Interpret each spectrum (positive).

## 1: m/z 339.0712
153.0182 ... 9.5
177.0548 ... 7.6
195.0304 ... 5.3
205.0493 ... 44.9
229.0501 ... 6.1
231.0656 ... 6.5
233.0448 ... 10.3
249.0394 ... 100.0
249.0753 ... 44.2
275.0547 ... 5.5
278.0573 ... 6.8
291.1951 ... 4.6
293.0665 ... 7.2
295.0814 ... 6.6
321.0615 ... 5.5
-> Fragments: 275.0547 C14H11O6+, 249.0753 C13H13O5+, 249.0394 C12H9O6+, 205.0493 C11H9O4+, 177.0548 C10H9O3+, 153.0182 C7H5O4+. Likely formula C15H14O9 ([M+H]+, ion C15H15O9+). (p = 0.98). Eluted at 528 s.

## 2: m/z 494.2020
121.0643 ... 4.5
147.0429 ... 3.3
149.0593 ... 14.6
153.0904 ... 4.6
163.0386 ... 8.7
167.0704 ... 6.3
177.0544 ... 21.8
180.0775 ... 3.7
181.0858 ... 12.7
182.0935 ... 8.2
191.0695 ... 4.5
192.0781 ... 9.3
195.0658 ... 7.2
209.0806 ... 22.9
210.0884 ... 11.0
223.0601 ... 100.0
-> Main product ions: 223.0601 C11H11O5+, 209.0806 C11H13O4+. Likely formula C24H28O10 ([M+NH4]+, ion C24H32NO10+). (p = 0.99). Eluted at 525 s.
Ranked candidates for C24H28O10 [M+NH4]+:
  COc1cc(C(=O)C(COC(C)=O)Oc2c(OC)cc(C)cc2OC)cc(OC)c1OC(C)=O 8%
  COc1cc(C(OC(C)=O)C(C)Oc2c(OC)cc(C=CC(=O)O)cc2OC)cc(OC)c1O (in silico) 4%
  none of these 88%

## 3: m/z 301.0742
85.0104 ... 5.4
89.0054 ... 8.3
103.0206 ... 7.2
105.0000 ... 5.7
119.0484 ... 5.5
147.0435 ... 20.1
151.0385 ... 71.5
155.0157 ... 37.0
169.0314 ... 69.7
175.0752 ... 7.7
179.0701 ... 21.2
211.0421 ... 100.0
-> Peaks explained: 211.0421 C10H11O3S+, 169.0314 C8H9O2S+, 155.0157 C7H7O2S+, 151.0385 C8H7O3+. Composition C13H17O6S+; not identified further. (p = 0.99). Eluted at 512 s.

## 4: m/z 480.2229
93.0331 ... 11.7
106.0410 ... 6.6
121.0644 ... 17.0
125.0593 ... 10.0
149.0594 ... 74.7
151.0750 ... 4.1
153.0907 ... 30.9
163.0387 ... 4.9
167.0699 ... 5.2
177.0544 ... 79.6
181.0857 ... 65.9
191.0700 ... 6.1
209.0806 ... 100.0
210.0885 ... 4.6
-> Likely formula C24H30O9 ([M+NH4]+, ion C24H34NO9+). (p = 0.97). Eluted at 520 s.

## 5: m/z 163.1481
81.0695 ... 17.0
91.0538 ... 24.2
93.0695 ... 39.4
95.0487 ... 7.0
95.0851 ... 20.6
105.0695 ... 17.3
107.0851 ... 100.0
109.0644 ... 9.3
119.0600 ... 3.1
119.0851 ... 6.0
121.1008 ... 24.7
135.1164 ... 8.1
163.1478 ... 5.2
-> Peaks explained: 121.1008 C9H13+, 107.0851 C8H11+, 93.0695 C7H9+. Composition C12H19+; not identified further. (p = 1.00). Eluted at 519 s.

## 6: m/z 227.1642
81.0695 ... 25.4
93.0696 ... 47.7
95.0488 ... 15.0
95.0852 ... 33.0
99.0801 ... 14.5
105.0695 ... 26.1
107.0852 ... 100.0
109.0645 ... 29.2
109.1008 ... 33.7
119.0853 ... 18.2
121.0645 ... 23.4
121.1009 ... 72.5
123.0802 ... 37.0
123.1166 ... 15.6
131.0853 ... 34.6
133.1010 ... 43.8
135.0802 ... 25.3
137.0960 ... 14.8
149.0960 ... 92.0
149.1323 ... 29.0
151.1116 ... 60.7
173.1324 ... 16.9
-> Assigned ions: 151.1116 C10H15O+, 149.0960 C10H13O+, 133.1010 C10H13+, 121.1009 C9H13+, 107.0852 C8H11+, 93.0696 C7H9+. Likely formula C13H22O3 ([M+H]+, ion C13H23O3+). (p = 0.98). Eluted at 518 s.

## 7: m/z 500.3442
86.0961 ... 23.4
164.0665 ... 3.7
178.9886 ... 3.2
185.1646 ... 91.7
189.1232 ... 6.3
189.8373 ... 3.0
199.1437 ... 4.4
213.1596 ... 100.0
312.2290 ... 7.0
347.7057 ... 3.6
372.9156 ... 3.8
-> Likely formula C24H45N5O6 ([M+H]+, ion C24H46N5O6+). (p = 0.99). Eluted at 526 s.
Ranked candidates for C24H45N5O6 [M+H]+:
  CC(C)CC(N)C(=O)NC(C(=O)NC(C(=O)NC(CC(C)C)C(=O)NCC(=O)O)C(C)C)C(C)C (in silico) 6%
  CCC(C)C(NC(=O)C(N)C(C)C)C(=O)NC(C(=O)NC(C(=O)NCC(=O)O)C(C)CC)C(C)C 4%
  none of these 90%

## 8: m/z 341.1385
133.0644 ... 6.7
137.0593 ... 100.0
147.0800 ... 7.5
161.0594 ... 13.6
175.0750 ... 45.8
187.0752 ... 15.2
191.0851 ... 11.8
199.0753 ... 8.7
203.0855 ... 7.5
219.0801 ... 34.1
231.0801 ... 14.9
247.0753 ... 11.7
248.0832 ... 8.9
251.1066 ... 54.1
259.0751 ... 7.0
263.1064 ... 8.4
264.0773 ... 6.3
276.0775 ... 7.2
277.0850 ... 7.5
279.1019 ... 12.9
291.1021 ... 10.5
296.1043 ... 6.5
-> Composition C20H21O5+; not identified further. (p = 1.00). Eluted at 493 s.

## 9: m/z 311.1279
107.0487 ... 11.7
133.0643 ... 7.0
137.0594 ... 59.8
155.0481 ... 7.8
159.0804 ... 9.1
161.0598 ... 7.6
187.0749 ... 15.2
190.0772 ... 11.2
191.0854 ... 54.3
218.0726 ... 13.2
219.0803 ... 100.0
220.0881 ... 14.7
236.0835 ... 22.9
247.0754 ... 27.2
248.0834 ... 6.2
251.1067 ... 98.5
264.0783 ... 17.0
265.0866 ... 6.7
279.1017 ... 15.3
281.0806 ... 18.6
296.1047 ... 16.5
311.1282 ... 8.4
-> Assigned ions: 251.1067 C17H15O2+, 219.0803 C16H11O+. Composition C19H19O4+; not identified further. (p = 1.00). Eluted at 491 s.

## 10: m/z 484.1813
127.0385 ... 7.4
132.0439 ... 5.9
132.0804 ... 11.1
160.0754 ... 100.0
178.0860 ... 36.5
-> Fragments: 178.0860 C10H12NO2+, 160.0754 C10H10NO+, 132.0804 C9H10N+, 132.0439 C8H6NO+, 127.0385 C6H7O3+. Composition C22H30NO11+; not identified further. (p = 0.99). Eluted at 517 s.

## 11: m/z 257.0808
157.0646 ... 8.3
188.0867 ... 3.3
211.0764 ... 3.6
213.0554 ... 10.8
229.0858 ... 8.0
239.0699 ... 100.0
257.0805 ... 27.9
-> Assigned ions: 239.0699 C15H11O3+, 229.0858 C14H13O3+, 157.0646 C11H9O+. Composition C15H13O4+; not identified further. (p = 1.00). Eluted at 505 s.

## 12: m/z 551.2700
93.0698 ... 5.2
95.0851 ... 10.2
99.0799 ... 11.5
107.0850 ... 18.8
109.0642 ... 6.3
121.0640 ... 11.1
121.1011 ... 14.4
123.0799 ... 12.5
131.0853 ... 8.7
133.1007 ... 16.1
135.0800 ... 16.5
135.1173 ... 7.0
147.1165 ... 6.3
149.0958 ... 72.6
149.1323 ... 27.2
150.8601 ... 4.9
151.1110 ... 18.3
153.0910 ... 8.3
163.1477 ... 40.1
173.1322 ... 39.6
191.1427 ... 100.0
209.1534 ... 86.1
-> Fragment formulas: 209.1534 C13H21O2+, 191.1427 C13H19O+. Likely formula C25H42O13 ([M+H]+, ion C25H43O13+). (p = 0.98). Eluted at 511 s.

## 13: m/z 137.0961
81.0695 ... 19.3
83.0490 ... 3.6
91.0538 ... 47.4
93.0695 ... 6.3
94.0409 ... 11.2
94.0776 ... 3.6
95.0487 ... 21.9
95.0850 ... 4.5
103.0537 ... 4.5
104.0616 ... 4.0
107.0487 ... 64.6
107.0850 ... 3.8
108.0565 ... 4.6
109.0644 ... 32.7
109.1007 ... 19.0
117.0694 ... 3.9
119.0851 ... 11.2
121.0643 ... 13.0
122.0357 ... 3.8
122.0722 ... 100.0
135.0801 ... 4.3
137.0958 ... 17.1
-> Composition C9H13O+; not identified further. May be an in-source fragment. (p = 1.00). Eluted at 526 s.

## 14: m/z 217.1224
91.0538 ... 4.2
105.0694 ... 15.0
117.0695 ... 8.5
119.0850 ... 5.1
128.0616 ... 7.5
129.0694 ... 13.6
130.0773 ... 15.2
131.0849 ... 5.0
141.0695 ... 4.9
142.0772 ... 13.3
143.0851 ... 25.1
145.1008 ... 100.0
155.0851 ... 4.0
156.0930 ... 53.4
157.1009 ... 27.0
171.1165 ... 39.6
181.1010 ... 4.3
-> Main product ions: 171.1165 C13H15+, 157.1009 C12H13+, 145.1008 C11H13+, 143.0851 C11H11+. Composition C14H17O2+; not identified further. (p = 1.00). Eluted at 470 s.

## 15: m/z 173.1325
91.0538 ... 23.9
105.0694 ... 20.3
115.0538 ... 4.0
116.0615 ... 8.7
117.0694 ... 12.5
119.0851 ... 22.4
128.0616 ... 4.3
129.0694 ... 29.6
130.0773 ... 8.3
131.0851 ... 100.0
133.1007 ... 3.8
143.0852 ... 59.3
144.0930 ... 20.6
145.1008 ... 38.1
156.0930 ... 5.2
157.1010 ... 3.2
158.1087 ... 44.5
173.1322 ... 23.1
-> Fragment formulas: 145.1008 C11H13+, 143.0852 C11H11+, 131.0851 C10H11+, 129.0694 C10H9+. Composition C13H17+; not identified further. (p = 1.00). Eluted at 520 s.

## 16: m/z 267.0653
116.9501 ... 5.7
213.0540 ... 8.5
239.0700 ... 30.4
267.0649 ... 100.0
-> Fragments: 239.0700 C15H11O3+, 213.0540 C13H9O3+. Composition C16H11O4+; not identified further. (p = 0.92). Eluted at 494 s.

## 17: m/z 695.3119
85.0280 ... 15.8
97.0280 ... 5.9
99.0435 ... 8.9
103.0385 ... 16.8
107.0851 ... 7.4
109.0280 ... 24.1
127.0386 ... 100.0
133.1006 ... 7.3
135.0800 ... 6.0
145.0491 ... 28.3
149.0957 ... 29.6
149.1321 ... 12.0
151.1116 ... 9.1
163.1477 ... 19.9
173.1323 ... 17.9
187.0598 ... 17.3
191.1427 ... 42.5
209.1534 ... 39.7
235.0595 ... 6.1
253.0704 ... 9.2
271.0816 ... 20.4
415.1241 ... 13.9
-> Likely formula C31H50O17 ([M+H]+, ion C31H51O17+). Class: Saccharolipids. (p = 0.95). Eluted at 524 s.

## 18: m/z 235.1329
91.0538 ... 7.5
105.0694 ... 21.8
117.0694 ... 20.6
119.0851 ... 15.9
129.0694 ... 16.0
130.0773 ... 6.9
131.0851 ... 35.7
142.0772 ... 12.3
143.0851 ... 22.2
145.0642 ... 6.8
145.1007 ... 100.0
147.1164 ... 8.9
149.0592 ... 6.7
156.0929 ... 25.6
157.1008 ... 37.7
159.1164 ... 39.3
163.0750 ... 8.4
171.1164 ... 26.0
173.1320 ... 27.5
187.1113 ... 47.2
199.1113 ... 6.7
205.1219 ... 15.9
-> Main product ions: 187.1113 C13H15O+, 159.1164 C12H15+, 145.1007 C11H13+. Level 3: related to the [M+H-H2O]+ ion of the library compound, C=C1C(=O)OC2C1CCC(C)C(CCC(=O)O)C2(C)O, with -CH2O (-30.0106 Da). That gives C14H19O3+. The scaffold is a hypothesis. Eluted at 471 s.

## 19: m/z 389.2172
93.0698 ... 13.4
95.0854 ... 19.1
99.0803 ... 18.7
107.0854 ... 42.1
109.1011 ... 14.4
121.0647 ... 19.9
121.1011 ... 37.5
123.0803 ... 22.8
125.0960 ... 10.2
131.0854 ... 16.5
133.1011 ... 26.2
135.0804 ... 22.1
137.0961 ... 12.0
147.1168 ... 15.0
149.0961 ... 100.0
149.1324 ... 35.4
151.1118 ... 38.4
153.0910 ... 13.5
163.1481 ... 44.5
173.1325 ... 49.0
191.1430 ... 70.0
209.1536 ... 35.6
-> Peaks explained: 191.1430 C13H19O+, 173.1325 C13H17+, 163.1481 C12H19+, 149.0961 C10H13O+. Likely formula C19H32O8 ([M+H]+, ion C19H33O8+). Class: Fatty Acyls. (p = 0.97). Eluted at 517 s.

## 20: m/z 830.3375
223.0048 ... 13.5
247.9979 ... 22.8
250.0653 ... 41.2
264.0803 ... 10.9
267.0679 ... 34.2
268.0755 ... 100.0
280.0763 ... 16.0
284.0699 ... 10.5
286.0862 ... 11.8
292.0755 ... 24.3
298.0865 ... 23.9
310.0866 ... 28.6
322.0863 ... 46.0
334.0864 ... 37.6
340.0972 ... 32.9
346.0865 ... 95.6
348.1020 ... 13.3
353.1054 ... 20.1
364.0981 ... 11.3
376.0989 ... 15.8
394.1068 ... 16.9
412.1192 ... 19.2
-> Unassigned. Eluted at 516 s.

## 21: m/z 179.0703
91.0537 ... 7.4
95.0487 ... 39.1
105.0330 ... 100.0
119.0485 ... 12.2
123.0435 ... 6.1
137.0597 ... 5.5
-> Main product ions: 137.0597 C8H9O2+, 123.0435 C7H7O2+, 119.0485 C8H7O+, 105.0330 C7H5O+, 95.0487 C6H7O+, 91.0537 C7H7+. Composition C10H11O3+; not identified further. (p = 1.00). Eluted at 471 s.

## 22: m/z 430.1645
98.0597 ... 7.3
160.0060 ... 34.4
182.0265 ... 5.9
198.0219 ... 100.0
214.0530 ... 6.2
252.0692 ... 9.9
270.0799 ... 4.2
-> No annotation. Eluted at 514 s.

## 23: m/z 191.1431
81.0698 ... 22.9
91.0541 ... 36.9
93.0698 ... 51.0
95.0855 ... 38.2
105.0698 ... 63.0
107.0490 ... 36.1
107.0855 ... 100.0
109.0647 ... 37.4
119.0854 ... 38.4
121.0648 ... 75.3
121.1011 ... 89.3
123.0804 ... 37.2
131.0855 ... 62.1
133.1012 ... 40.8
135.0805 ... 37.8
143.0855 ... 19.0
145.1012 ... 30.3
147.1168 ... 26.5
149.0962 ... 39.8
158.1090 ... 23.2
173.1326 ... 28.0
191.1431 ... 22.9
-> Fragments: 121.1011 C9H13+, 121.0648 C8H9O+, 107.0855 C8H11+, 105.0698 C8H9+. Composition C13H19O+; not identified further. (p = 1.00). Eluted at 518 s.

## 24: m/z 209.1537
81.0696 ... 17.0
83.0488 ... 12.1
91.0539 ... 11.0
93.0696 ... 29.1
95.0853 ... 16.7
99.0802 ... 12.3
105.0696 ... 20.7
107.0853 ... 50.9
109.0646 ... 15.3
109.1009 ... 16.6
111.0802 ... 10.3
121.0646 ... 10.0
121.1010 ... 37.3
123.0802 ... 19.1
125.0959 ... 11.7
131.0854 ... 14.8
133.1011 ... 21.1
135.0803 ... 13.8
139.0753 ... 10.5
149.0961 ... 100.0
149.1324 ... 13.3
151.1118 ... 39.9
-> Main product ions: 151.1118 C10H15O+, 149.0961 C10H13O+, 133.1011 C10H13+, 121.1010 C9H13+, 107.0853 C8H11+, 93.0696 C7H9+. Composition C13H21O2+; not identified further. (p = 1.00). Eluted at 519 s.

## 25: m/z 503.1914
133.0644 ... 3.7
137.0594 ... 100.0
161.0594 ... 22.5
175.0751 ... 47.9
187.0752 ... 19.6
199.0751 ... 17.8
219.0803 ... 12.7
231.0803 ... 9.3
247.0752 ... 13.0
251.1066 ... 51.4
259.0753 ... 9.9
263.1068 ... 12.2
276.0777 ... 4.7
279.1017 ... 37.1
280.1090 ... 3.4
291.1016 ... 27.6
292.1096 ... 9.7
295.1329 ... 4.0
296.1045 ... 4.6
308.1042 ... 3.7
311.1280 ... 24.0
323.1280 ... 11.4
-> Fragment formulas: 251.1066 C17H15O2+, 175.0751 C11H11O2+, 137.0594 C8H9O2+. Level 2: Dehydrodiconiferyl alcohol 4-O-beta-D-glucopyranoside | C26H32O11 | [M+H-H2O]+ | COc1cc(C2Oc3c(OC)cc(C=CCO)cc3C2CO)ccc1OC1OC(CO)C(O)C(O)C1O No standard was run, so an isomer is possible. Eluted at 492 s.

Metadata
Source: Sorghum bicolor
MS platform: Orbitrap Fusion
Study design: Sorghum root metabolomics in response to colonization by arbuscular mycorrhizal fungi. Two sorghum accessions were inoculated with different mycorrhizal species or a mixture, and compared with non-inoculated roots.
Material: root
Strain: accession PI56
Method: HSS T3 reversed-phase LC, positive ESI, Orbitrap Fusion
Project: Sorghum Root Metabolomics
MassIVE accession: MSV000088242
